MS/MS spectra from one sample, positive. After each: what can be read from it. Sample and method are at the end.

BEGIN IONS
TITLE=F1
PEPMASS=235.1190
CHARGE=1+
70.0654 14 C4H8N+
82.0526 5
83.0604 2 C4H7N2+
110.0713 47 C5H8N3+
118.0862 6 C5H12NO2+
138.0662 2 C6H8N3O+
149.0709 2 C8H9N2O+
162.1026 10 C9H12N3+
166.0611 6 C7H8N3O2+
207.1242 5 C10H15N4O+
217.1091 3 C11H13N4O+
235.1191 100 C11H15N4O2+ (precursor)
END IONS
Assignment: Composition C11H15N4O2+; not identified further. Class: Carboxylic acids and derivatives. Estimated probability 1.00. It comes off at 1.2 min.

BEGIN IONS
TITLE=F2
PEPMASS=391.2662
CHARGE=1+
70.0654 19 C4H8N+
112.0869 4
118.0862 40 C5H12NO2+
175.1190 17 C6H15N4O2+
215.1397 4
257.1605 9 C11H21N4O3+
274.1871 100 C11H24N5O3+
END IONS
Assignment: Composition C16H35N6O5+; not identified further. Another ion of the same compound would help confirm this. Estimated probability 0.96. It comes off at 1.1 min.

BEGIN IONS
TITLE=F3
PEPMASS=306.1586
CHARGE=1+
70.0654 100 C4H8N+
84.0808 6 C5H10N+
104.0528 6 C4H10NS+
112.0868 18 C5H10N3+
115.0867 5 C5H11N2O+
116.0705 6 C5H10NO2+
140.0817 4
157.1083 5 C6H13N4O+
158.0925 9 C6H12N3O2+
175.1189 35 C6H15N4O2+
246.1269 6 C10H20N3O2S+
247.1108 7 C10H19N2O3S+
289.1321 17 C11H21N4O3S+
306.1585 98 C11H24N5O3S+ (precursor)
END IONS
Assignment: C11H24N5O3S+; most likely C11H23N5O3S as [M+H]+. No structure assigned. Class: Carboxylic acids and derivatives. Estimated probability 0.94. It comes off at 1.2 min.
Structure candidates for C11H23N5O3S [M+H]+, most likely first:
methionylarginine, CSCCC(N)C(=O)NC(CCCNC(=N)N)C(=O)O: 0.19
Arginylmethionine, CSCCC(NC(=O)C(N)CCCNC(=N)N)C(=O)O: 0.10
not listed: 0.71

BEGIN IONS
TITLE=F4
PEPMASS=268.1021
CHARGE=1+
84.0445 38 C4H6NO+
88.0393 29 C3H6NO2+
97.0284 57 C5H5O2+
106.0498 37 C3H8NO3+
118.0498 28 C4H8NO3+
130.0499 68 C5H8NO3+
138.0550 14 C7H8NO2+
142.0498 15 C6H8NO3+
143.0577 19
172.0603 35 C7H10NO4+
184.0603 30 C8H10NO4+
202.0709 19 C8H12NO5+
232.0815 93 C9H14NO6+
250.0919 100 C9H16NO7+
END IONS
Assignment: C9H18NO8+; most likely C9H17NO8 as [M+H]+. No structure assigned. Estimated probability 0.99. It comes off at 1.1 min.
Structure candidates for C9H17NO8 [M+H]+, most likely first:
N-(1-Deoxy-1-fructosyl)serine, O=C(O)C(CO)NCC1(O)OC(CO)C(O)C1O: 0.11
not listed: 0.89

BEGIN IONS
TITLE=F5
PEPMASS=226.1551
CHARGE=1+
70.0654 14 C4H8N+
84.0809 14 C5H10N+
125.0709 32 C6H9N2O+
154.0737 4
181.1335 8 C10H17N2O+
209.1285 100 C11H17N2O2+
226.1551 44 C11H20N3O2+ (precursor)
END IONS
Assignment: C11H20N3O2+; most likely C11H19N3O2 as [M+H]+. No structure assigned. Class: Carboxylic acids and derivatives. Estimated probability 0.83. It comes off at 1.4 min.
Structure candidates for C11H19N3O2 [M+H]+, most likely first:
NCCCCC1NC(=O)C2CCCN2C1=O: 0.30
not listed: 0.70

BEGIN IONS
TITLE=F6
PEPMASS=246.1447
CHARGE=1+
72.0811 21 C4H10N+
84.0809 57 C5H10N+
86.0965 100 C5H12N+
87.0554 47 C3H7N2O+
110.0237 34 C5H4NO2+
113.1073 19 C6H13N2+
129.1022 17 C6H13N2O+
133.0608 21
141.1022 63 C7H13N2O+
166.0863 74 C9H12NO2+
187.1077 40 C8H15N2O3+
200.1397 18 C9H18N3O2+
212.0918 63
229.1181 29 C10H17N2O4+
END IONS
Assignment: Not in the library, but it fragments like aspartylleucine (CC(C)CC(NC(=O)C(N)CC(=O)O)C(=O)O) offset by -0.9840 = +HN -O. (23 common, 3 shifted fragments) Likely C10H19N3O4, observed as [M+H]+. The link is tentative. It comes off at 1.3 min.

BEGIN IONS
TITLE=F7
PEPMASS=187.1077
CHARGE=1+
70.0654 67 C4H8N+
72.0810 8 C4H10N+
84.0809 4 C5H10N+
86.0965 5 C5H12N+
116.0706 100 C5H10NO2+
187.1079 17 C8H15N2O3+ (precursor)
END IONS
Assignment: Composition C8H15N2O3+; not identified further. Class: Carboxylic acids and derivatives. Estimated probability 1.00. It comes off at 1.3 min.

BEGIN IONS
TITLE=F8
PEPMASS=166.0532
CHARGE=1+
74.0239 100 C2H4NO2+
74.0604 3 C3H8NO+
75.0265 21
87.0442 3
102.0550 18 C4H8NO2+ from *CCC(N)C(=O)O
149.0268 15 C5H9O3S+
166.0533 7 C5H12NO3S+ (precursor)
END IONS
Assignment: C5H11NO3S, seen as [M+H]+. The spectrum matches Methionine sulfoxide, CS(=O)CCC(N)C(=O)O (MSI level 2). Belongs to Carboxylic acids and derivatives. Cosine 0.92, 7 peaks. It comes off at 1.1 min.

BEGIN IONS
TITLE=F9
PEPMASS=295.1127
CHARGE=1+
81.0336 13 C5H5O+
84.0809 11 C5H10N+
87.0553 34 C3H7N2O+
108.0443 15 C6H6NO+
122.0600 17 C7H8NO+
133.0607 15 C4H9N2O3+
150.0550 14 C8H8NO2+
165.0660 11 C8H9N2O2+
166.0499 13 C8H8NO3+
194.0448 34 C9H8NO4+
197.0918 10 C9H13N2O3+
211.0714 100 C9H11N2O4+
259.0922 77 C10H15N2O6+
277.1026 10 C10H17N2O7+
END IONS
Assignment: C10H19N2O8+; most likely C10H18N2O8 as [M+H]+. No structure assigned. Class: Carboxylic acids and derivatives. Estimated probability 0.98. It comes off at 1.1 min.
Structure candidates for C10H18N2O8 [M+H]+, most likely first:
Fructose-asparagine, NC(=O)CC(NCC(=O)C(O)C(O)C(O)CO)C(=O)O: 0.31
NC(=O)CC(NCC1(O)OCC(O)C(O)C1O)C(=O)O: 0.04
NC(=O)CC(NC(C=O)C(O)C(O)C(O)CO)C(=O)O (in silico): 0.04
not listed: 0.61

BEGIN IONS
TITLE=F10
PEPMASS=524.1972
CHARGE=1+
70.0654 9
84.0808 10
91.0542 6 C7H7+
95.0491 3
118.0862 8
119.0491 17 C8H7O+
123.0440 27 C7H7O2+
129.1022 7
136.0757 90
147.0440 16 C9H7O2+
165.0547 77 C9H9O3+
182.0812 100 C9H12NO3+
END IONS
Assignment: Formula only (level 4): ion C21H34NO14+; adduct uncertain. It comes off at 1.3 min.

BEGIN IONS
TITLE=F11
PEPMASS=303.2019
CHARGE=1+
70.0654 4 C4H8N+
72.0810 12 C4H10N+
84.0809 100 C5H10N+
101.1073 5 C5H13N2+
129.1022 85 C6H13N2O+
130.0863 6 C6H12NO2+
145.0284 8 C9H5O2+
147.1127 5 C6H15N2O2+
183.1490 9 C10H19N2O+
189.0182 8
207.0290 5
228.1709 5 C11H22N3O2+
286.1755 3
303.2026 29 C13H27N4O4+ (precursor)
END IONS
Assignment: C13H27N4O4+; most likely C13H26N4O4 as [M+H]+. No structure assigned. Estimated probability 0.97. It comes off at 1.0 min.
Structure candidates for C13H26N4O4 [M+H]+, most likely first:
Lys-Val-Gly, CC(C)C(NC(=O)C(N)CCCCN)C(=O)NCC(=O)O: 0.10
glycylvalyllysine, CC(C)C(NC(=O)CN)C(=O)NC(CCCCN)C(=O)O: 0.09
not listed: 0.81

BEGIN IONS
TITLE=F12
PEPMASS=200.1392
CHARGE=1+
71.0607 4 C3H7N2+
84.0809 26 C5H10N+
99.0553 49 C4H7N2O+
112.0756 6 C6H10NO+
127.0501 14 C5H7N2O2+
129.1022 3
155.1179 24 C8H15N2O+
183.1128 100 C9H15N2O2+
200.1393 35 C9H18N3O2+ (precursor)
END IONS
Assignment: Composition C9H18N3O2+; not identified further. Class: Carboxylic acids and derivatives. Estimated probability 0.99. It comes off at 1.1 min.
Structure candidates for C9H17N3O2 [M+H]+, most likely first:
3-(4-aminobutyl)-6-methylpiperazine-2,5-dione, CC1NC(=O)C(CCCCN)NC1=O: 0.27
not listed: 0.73

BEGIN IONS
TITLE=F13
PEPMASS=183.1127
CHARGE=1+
71.0608 5 C3H7N2+
84.0446 8 C4H6NO+
84.0809 45 C5H10N+
86.0966 6 C5H12N+
99.0553 76 C4H7N2O+
110.0713 5
110.0965 5 C7H12N+
112.0758 11 C6H10NO+
127.0501 16 C5H7N2O2+
138.0914 6 C8H12NO+
139.0862 6 C7H11N2O+
153.1022 7 C8H13N2O+
155.1179 31 C8H15N2O+
183.1129 100 C9H15N2O2+ (precursor)
END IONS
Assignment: Composition C9H15N2O2+; not identified further. Estimated probability 0.96. It comes off at 1.1 min.

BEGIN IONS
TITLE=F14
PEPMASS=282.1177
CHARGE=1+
74.0602 21 C3H8NO+
86.0600 14 C4H8NO+
97.0284 41 C5H5O2+
98.0600 36 C5H8NO+
102.0549 33 C4H8NO2+
120.0654 33 C4H10NO3+
140.0705 15 C7H10NO2+
144.0655 56 C6H10NO3+
186.0759 41 C8H12NO4+
198.0758 21 C9H12NO4+
200.0916 16 C9H14NO4+
216.0868 15 C9H14NO5+
246.0969 100 C10H16NO6+
264.1074 77 C10H18NO7+
END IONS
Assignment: C10H20NO8+; most likely C10H19NO8 as [M+H]+. No structure assigned. Estimated probability 0.99. It comes off at 1.1 min.
Structure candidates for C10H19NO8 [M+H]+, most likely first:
CC(O)C(NCC1(O)OCC(O)C(O)C1O)C(=O)O: 0.09
CC(O)C(NCC(=O)C(O)C(O)C(O)CO)C(=O)O: 0.06
CC(O)C(NC(C=O)C(O)C(O)C(O)CO)C(=O)O (in silico): 0.06
N-(1-Deoxy-1-fructosyl)threonine, CC(O)C(NCC1(O)OC(CO)C(O)C1O)C(=O)O: 0.04
not listed: 0.75

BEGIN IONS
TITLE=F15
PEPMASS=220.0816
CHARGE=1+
76.0395 22 C2H6NO2+
85.0285 7 C4H5O2+
88.0394 49 C3H6NO2+
97.0284 100 C5H5O2+
108.0444 10 C6H6NO+
112.0393 13 C5H6NO2+
126.0549 7 C6H8NO2+
127.0390 12 C6H7O3+
143.0576 11
154.0499 11 C7H8NO3+
156.0655 15 C7H10NO3+
174.0762 7 C7H12NO4+
202.0710 62 C8H12NO5+
220.0818 17 C8H14NO6+ (precursor)
END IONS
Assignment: Composition C8H14NO6+; not identified further. Class: Carboxylic acids and derivatives. Estimated probability 1.00. It comes off at 1.1 min.

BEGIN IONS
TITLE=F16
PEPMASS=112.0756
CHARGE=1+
70.0654 4
84.0445 100 C4H6NO+
84.0808 15 C5H10N+
112.0756 98 C6H10NO+ (precursor)
END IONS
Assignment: Composition C6H10NO+; not identified further. Estimated probability 1.00. It comes off at 1.4 min.

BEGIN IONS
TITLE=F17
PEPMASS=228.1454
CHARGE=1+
70.0654 8 C4H8N+
84.0807 3
98.0601 13 C5H8NO+
99.0552 6 C4H7N2O+
141.1022 46 C7H13N2O+
168.1134 5 C8H14N3O+
169.0972 100 C8H13N2O2+
211.1194 12 C9H15N4O2+
228.1456 69 C9H18N5O2+ (precursor)
END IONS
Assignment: Composition C9H18N5O2+; not identified further. Class: Carboxylic acids and derivatives. Estimated probability 1.00. It comes off at 1.2 min.

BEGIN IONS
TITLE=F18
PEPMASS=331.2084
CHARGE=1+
70.0654 60 C4H8N+
72.0810 22 C4H10N+
84.0809 19 C5H10N+
86.0965 13 C5H12N+
112.0869 17 C5H10N3+
118.0862 22 C5H12NO2+
129.1022 38 C6H13N2O+
130.0860 9 C6H12NO2+
147.1126 12 C6H15N2O2+
158.0928 9 C6H12N3O2+
175.1192 26 C6H15N4O2+
211.1554 18 C10H19N4O+
314.1813 10 C13H24N5O4+
331.2074 100 C13H27N6O4+ (precursor)
END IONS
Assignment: C13H27N6O4+; most likely C13H26N6O4 as [M+H]+. No structure assigned. Class: Polypeptides. Estimated probability 0.94. It comes off at 1.1 min.
Structure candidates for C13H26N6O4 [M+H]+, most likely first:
glycylvalylarginine, CC(C)C(NC(=O)CN)C(=O)NC(CCCN=C(N)N)C(=O)O: 0.52
not listed: 0.48

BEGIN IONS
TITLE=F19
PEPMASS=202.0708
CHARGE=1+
81.0337 6 C5H5O+
84.0445 6 C4H6NO+
84.0809 4
97.0284 100 C5H5O2+
108.0444 15 C6H6NO+
110.0601 3
112.0393 21 C5H6NO2+
115.0866 5
126.0550 5 C6H8NO2+
138.0551 5 C7H8NO2+
143.0577 13
154.0498 10 C7H8NO3+
156.0656 12 C7H10NO3+
202.0709 14 C8H12NO5+ (precursor)
END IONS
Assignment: Composition C8H12NO5+; not identified further. Estimated probability 0.98. It comes off at 1.1 min.

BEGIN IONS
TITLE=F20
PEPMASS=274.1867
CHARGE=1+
70.0654 100 C4H8N+
72.0810 8 C4H10N+
84.0808 10 C5H10N+
98.0600 3
112.0869 12 C5H10N3+
116.0705 6 C5H10NO2+
158.0923 6 C6H12N3O2+
175.1189 38 C6H15N4O2+
210.0760 3
211.1556 4
214.1552 4 C10H20N3O2+
215.1391 9 C10H19N2O3+
257.1606 15 C11H21N4O3+
274.1869 86 C11H24N5O3+ (precursor)
END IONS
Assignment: Composition C11H24N5O3+; not identified further. Class: Carboxylic acids and derivatives. Estimated probability 1.00. It comes off at 1.2 min.

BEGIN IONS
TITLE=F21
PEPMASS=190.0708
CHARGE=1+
70.0654 15 C4H8N+
84.0809 4 C5H10N+
85.0285 7 C4H5O2+
86.0965 8
98.0601 81 C5H8NO+
116.0705 4
126.0549 100 C6H8NO2+
126.0910 4
144.0655 26 C6H10NO3+
144.1020 4
172.0604 9 C7H10NO4+
190.0711 5 C7H12NO5+ (precursor)
END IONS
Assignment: Composition C7H12NO5+; not identified further. Class: Carboxylic acids and derivatives. Possibly formed in the source. Estimated probability 1.00. It comes off at 1.4 min.

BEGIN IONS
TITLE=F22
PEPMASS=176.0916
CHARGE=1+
84.0445 17 C4H6NO+
84.0808 4 C5H10N+
85.0284 5 C4H5O2+
87.0441 17
112.0757 100 C6H10NO+
130.0862 54 C6H12NO2+
158.0812 16 C7H12NO3+
176.0918 22 C7H14NO4+ (precursor)
END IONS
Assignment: Level 2: C7H13NO4 | [M+H]+ | CCNC(CCC(=O)O)C(=O)O The spectrum does not separate it from CC(NCCCC(=O)O)C(=O)O. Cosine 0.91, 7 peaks. It comes off at 1.4 min.

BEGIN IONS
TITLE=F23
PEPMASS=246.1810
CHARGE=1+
72.0810 7 C4H10N+
84.0809 100 C5H10N+
129.1022 19 C6H13N2O+
130.0863 8 C6H12NO2+
147.1128 14 C6H15N2O2+
229.1546 10 C11H21N2O3+
246.1807 18 C11H24N3O3+ (precursor)
END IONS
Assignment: Composition C11H24N3O3+; not identified further. Class: Carboxylic acids and derivatives. Estimated probability 1.00. It comes off at 1.1 min.

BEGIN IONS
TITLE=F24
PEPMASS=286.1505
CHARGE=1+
70.0654 44 C4H8N+
84.0445 27 C4H6NO+
112.0869 10 C5H10N3+
115.0866 10 C5H11N2O+
116.0706 28 C5H10NO2+
154.0611 12 C6H8N3O2+
158.0925 6 C6H12N3O2+
175.1190 6 C6H15N4O2+
181.0971 14 C9H13N2O2+
209.0920 9 C10H13N2O3+
227.1027 19 C10H15N2O4+
252.0975 7
269.1242 9 C11H17N4O4+
286.1507 100 C11H20N5O4+ (precursor)
END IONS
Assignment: C11H20N5O4+; most likely C11H19N5O4 as [M+H]+. No structure assigned. Class: Carboxylic acids and derivatives. Estimated probability 0.91. It comes off at 1.2 min.
Structure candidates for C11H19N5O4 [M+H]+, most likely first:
NC(N)=NCCCC(NC(=O)C1CCC(=O)N1)C(=O)O: 0.17
not listed: 0.83

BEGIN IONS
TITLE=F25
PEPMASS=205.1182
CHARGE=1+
72.0810 100 C4H10N+
74.0238 5 C2H4NO2+
82.0653 29 C5H8N+
84.0809 9 C5H10N+
88.0393 6 C3H6NO2+
99.0917 7 C5H11N2+
100.0757 6 C5H10NO+
123.0916 9 C7H11N2+
124.0394 6 C6H6NO2+
128.0706 33 C6H10NO2+
141.1022 46 C7H13N2O+
142.0863 25 C7H12NO2+
170.0811 16 C8H12NO3+
187.1077 29 C8H15N2O3+
END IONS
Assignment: C8H17N2O4+; most likely C8H16N2O4 as [M+H]+. No structure assigned. Class: Carboxylic acids and derivatives. Estimated probability 0.96. It comes off at 1.2 min.

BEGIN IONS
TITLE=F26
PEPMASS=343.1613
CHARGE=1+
70.0654 85 C4H8N+
84.0809 4 C5H10N+
85.0285 21 C4H5O2+
86.0601 11 C4H8NO+
97.0285 6 C5H5O2+
127.0390 13 C6H7O3+
127.0866 100 C6H11N2O+
145.0496 8 C6H9O4+
155.0815 59 C7H11N2O2+
189.0870 19 C7H13N2O4+
343.1626 6 C14H23N4O6+ (precursor)
END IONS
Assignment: C14H23N4O6+; most likely C14H22N4O6 as [M+H]+. No structure assigned. Class: Carboxylic acids and derivatives. Estimated probability 0.98. It comes off at 1.2 min.
Structure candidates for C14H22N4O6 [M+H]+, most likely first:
NCC(=O)N1CCCC1C(=O)N1CC(O)CC1C(=O)NCC(=O)O (in silico): 0.20
not listed: 0.80

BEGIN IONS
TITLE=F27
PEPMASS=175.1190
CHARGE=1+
70.0654 100 C4H8N+
72.0811 82 C4H10N+
112.0756 12
112.0870 6 C5H10N3+
116.0706 41 C5H10NO2+
118.0862 9
129.1022 10
130.0975 17 C5H12N3O+
132.9582 7
158.0925 13 C6H12N3O2+
175.1191 39 C6H15N4O2+ (precursor)
END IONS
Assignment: Tentative: Arginine (C6H14N4O2, [M+H]+), N=C(N)NCCCC(N)C(=O)O, or a close isomer. Class: Organic acids and derivatives / Carboxylic acids and derivatives. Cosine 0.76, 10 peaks. It comes off at 1.3 min.

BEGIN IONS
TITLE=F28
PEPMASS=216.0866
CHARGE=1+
70.0654 14 C4H8N+
84.0809 14 C5H10N+
97.0284 100 C5H5O2+
98.0600 13 C5H8NO+
98.9841 12
112.0392 66 C5H6NO2+
122.0600 35 C7H8NO+
126.0547 11 C6H8NO2+
129.1022 15
140.0705 13 C7H10NO2+
143.0577 58
168.0657 23 C8H10NO3+
170.0812 48 C8H12NO3+
216.0866 54 C9H14NO5+ (precursor)
END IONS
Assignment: Composition C9H14NO5+; not identified further. Estimated probability 0.98. It comes off at 1.1 min.

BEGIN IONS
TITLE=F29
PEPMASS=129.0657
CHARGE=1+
83.0605 100 C4H7N2+
84.0808 10
129.0658 28 C5H9N2O2+ (precursor)
END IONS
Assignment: C5H9N2O2+; most likely C5H8N2O2 as [M+H]+. No structure assigned. Class: Carboxylic acids and derivatives. Estimated probability 0.95. It comes off at 1.1 min.
Structure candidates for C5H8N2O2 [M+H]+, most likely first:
1,4,5,6-tetrahydropyridazine-6-carboxylic acid, O=C(O)C1CCC=NN1: 0.15
2-Amino-4-cyanobutanoic acid, N#CCCC(N)C(=O)O: 0.06
3-methyl-4,5-dihydro-1H-pyrazole-5-carboxylic acid, CC1=NNC(C(=O)O)C1: 0.04
1,4,5,6-tetrahydropyrimidine-6-carboxylic acid, O=C(O)C1CCN=CN1: 0.04
not listed: 0.71

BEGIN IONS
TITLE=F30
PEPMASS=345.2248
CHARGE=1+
70.0655 66 C4H8N+
72.0811 13 C4H10N+
84.0809 42 C5H10N+
86.0965 35 C5H12N+
112.0870 19 C5H10N3+
129.1023 49 C6H13N2O+
136.0758 10 C8H10NO+
143.1179 13 C7H15N2O+
175.1191 14 C6H15N4O2+
183.1494 12 C10H19N2O+
225.1712 18 C11H21N4O+
232.1406 9 C8H18N5O3+
328.1973 12 C14H26N5O4+
345.2236 100 C14H29N6O4+ (precursor)
END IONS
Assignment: C14H29N6O4+; most likely C14H28N6O4 as [M+H]+. No structure assigned. Estimated probability 0.95. It comes off at 1.3 min.
Structure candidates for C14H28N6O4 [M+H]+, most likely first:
Gly-Arg-Leu, CC(C)CC(NC(=O)C(CCCN=C(N)N)NC(=O)CN)C(=O)O: 0.07
Gly-Arg-Ile, CCC(C)C(NC(=O)C(CCCN=C(N)N)NC(=O)CN)C(=O)O: 0.05
not listed: 0.88

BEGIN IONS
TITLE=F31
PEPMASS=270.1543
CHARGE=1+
70.0654 7 C4H8N+
86.0601 5 C4H8NO+
98.0601 9 C5H8NO+
110.0713 27 C5H8N3+
111.0747 15
136.0618 15 C5H6N5+
141.0658 9 C6H9N2O2+
165.1023 10 C9H13N2O+
183.1130 8 C9H15N2O2+
183.1492 13 C10H19N2O+
210.1239 12 C10H16N3O2+
211.1079 100 C10H15N2O3+
211.1427 24 C9H17N5O+•
270.1563 76 C11H20N5O3+ (precursor)
END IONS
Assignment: C11H20N5O3+; most likely C11H19N5O3 as [M+H]+. No structure assigned. Class: Carboxylic acids and derivatives. Estimated probability 0.92. It comes off at 1.2 min.
Structure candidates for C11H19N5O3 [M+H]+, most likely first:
N=C(N)NCCCC1NC(=O)C2CC(O)CN2C1=O (in silico): 0.17
not listed: 0.83

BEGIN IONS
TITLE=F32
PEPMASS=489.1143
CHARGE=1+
86.0965 8 C5H12N+
112.0505 3 C4H6N3O+ from *n1ccc(=N)nc1O
124.9998 3 C2H6O4P+
184.0734 100 C5H15NO4P+ phosphocholine head group
226.0826 3 C9H12N3O4+ from *CC1OC(n2ccc(=N)nc2O)C(O)C1O
264.0394 56
360.0610 22 C10H20NO9P2+
378.0716 8 C10H22NO10P2+
END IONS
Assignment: C14H26N4O11P2, seen as [M+H]+. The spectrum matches Citicoline, C[N+](C)(C)CCOP(=O)(O)OP(=O)([O-])OCC1OC(n2ccc(=N)nc2O)C(O)C1O (MSI level 2). No standard was run, so an isomer is possible. Class: Nucleosides, nucleotides, and analogues > Pyrimidine nucleotides. It comes off at 1.4 min.

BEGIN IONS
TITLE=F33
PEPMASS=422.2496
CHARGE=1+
70.0654 11 C4H8N+
81.0336 12 C5H5O+
82.0653 42 C5H8N+
84.0809 100 C5H10N+
86.0965 9 C5H12N+
129.1022 9 C6H13N2O+
195.1492 24 C11H19N2O+
225.1235 13 C11H17N2O3+
241.1546 45 C12H21N2O3+
338.2071 69 C17H28N3O4+
368.2187 12 C18H30N3O5+
386.2289 14 C18H32N3O6+
404.2390 13 C18H34N3O7+
422.2496 25 C18H36N3O8+ (precursor)
END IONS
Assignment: C18H36N3O8+; most likely C18H35N3O8 as [M+H]+. No structure assigned. Class: Carboxylic acids and derivatives. Estimated probability 0.96. It comes off at 1.3 min.

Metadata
Instrument: Q Exactive
Study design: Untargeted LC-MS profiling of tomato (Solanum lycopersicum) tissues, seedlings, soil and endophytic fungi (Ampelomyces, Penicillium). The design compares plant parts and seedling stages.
Run type: blank
Method: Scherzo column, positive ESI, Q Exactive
Data set: Tomato Endophyte Positive Mode
